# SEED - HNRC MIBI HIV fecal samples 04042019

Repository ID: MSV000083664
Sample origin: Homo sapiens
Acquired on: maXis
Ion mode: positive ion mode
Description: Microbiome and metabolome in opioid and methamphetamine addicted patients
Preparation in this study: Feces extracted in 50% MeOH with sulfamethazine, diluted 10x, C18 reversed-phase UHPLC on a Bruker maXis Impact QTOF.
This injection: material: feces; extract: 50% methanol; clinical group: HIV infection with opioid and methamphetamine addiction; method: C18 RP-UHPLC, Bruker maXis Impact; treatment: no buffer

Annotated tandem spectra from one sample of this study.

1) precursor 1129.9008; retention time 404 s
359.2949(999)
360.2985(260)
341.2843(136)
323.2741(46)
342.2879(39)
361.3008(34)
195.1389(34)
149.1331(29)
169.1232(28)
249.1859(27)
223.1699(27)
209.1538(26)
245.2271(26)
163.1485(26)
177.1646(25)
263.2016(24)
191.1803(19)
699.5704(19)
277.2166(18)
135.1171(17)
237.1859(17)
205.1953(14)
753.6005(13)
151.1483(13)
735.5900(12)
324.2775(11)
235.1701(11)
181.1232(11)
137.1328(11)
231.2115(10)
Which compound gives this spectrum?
No confident match or formula.

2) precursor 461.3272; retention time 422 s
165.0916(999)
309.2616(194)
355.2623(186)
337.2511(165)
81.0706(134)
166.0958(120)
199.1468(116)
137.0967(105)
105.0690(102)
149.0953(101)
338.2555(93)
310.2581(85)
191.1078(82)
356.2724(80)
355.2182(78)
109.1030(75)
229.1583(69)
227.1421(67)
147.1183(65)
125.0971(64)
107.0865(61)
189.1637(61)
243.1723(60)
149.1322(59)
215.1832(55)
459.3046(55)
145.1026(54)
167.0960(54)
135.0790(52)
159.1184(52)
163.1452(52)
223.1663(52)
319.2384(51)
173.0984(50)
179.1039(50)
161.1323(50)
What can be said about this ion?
The ion is C28H45O5+.
Assigned peaks: m/z 81.0706 C6H9+ | m/z 107.0865 C8H11+ | m/z 125.0971 C8H13O+ | m/z 137.0967 C9H13O+ | m/z 149.1322 C11H17+ | m/z 161.1323 C12H17+ | m/z 165.0916 C10H13O2+ | m/z 189.1637 C14H21+ | m/z 191.1078 C12H15O2+ | m/z 229.1583 C16H21O+ | m/z 355.2623 C24H35O2+ (loss of C4H10O3)

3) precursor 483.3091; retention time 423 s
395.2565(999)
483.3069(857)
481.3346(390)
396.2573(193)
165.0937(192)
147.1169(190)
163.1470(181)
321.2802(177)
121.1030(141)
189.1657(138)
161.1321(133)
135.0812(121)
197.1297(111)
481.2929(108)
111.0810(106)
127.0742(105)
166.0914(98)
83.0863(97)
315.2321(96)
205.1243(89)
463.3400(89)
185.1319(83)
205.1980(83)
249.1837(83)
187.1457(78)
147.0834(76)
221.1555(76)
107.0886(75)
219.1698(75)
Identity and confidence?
The ion is C28H44NaO5+. Another ion of the same compound would help confirm this.
Assigned peaks: m/z 83.0863 C6H11+ | m/z 111.0810 C7H11O+ | m/z 127.0742 C5H12NaO2+ | m/z 135.0812 C9H11O+ | m/z 147.1169 C11H15+ | m/z 161.1321 C12H17+ | m/z 185.1319 C14H17+ | m/z 249.1837 C14H26NaO2+ | m/z 315.2321 C21H31O2+ (loss of C7H13NaO3) | m/z 321.2802 C21H37O2+ (loss of C7H7NaO3) | m/z 395.2565 C24H36NaO3+ (loss of C4H8O2) | m/z 483.3069 C28H44NaO5+ (precursor)

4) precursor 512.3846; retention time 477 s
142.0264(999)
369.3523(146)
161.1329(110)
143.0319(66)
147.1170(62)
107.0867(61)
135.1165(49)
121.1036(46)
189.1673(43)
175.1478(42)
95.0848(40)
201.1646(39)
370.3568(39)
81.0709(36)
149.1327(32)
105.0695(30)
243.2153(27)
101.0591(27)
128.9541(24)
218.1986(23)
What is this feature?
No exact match. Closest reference: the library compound, CC(C)CCCC(C)C1CCC2C3CC=C4CC(OP(=O)(O)OCCN)CCC4(C)C3CCC12C ([M+H]+ 510.3707), shifted by +2.0157 (+H2). Ion C29H55NO4P+, neutral C29H54NO4P. The formula is firmer than the structure.
Assigned peaks: m/z 81.0709 C6H9+ | m/z 95.0848 C7H11+ | m/z 105.0695 C8H9+ | m/z 107.0867 C8H11+ | m/z 135.1165 C10H15+ | m/z 142.0264 C2H9NO4P+ | m/z 147.1170 C11H15+ | m/z 149.1327 C11H17+ | m/z 161.1329 C12H17+ | m/z 175.1478 C13H19+ | m/z 201.1646 C15H21+ | m/z 369.3523 C27H45+ (loss of C2H10NO4P)

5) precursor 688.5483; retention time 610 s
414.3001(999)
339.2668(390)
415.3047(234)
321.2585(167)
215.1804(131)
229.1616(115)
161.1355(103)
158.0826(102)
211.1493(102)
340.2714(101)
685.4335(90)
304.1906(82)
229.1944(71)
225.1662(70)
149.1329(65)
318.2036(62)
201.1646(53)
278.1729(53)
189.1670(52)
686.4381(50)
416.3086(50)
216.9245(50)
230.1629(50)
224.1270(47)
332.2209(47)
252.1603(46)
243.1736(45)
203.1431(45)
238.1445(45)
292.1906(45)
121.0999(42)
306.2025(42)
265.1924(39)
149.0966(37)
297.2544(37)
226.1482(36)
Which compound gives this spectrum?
Likely formula C42H73NO6 ([M+H]+, ion C42H74NO6+). Class: Steroids and steroid derivatives.
Candidates for C42H73NO6 [M+H]+, with the chance of each: CCCCCCCCCCCCCCCC(=O)OC1CCC2(C)C(CCC3C2CC(O)C2(C)C(C(C)CCC(=O)NCC(=O)O)CCC32)C1: 0.45 | other: 0.55
Assigned peaks: m/z 149.1329 C11H17+ | m/z 201.1646 C15H21+ | m/z 203.1431 C14H19O+ | m/z 211.1493 C16H19+ | m/z 215.1804 C16H23+ | m/z 229.1944 C17H25+ | m/z 238.1445 C13H20NO3+ | m/z 243.1736 C17H23O+ | m/z 252.1603 C14H22NO3+ | m/z 292.1906 C17H26NO3+ | m/z 304.1906 C18H26NO3+ | m/z 321.2585 C24H33+ | m/z 414.3001 C26H40NO3+
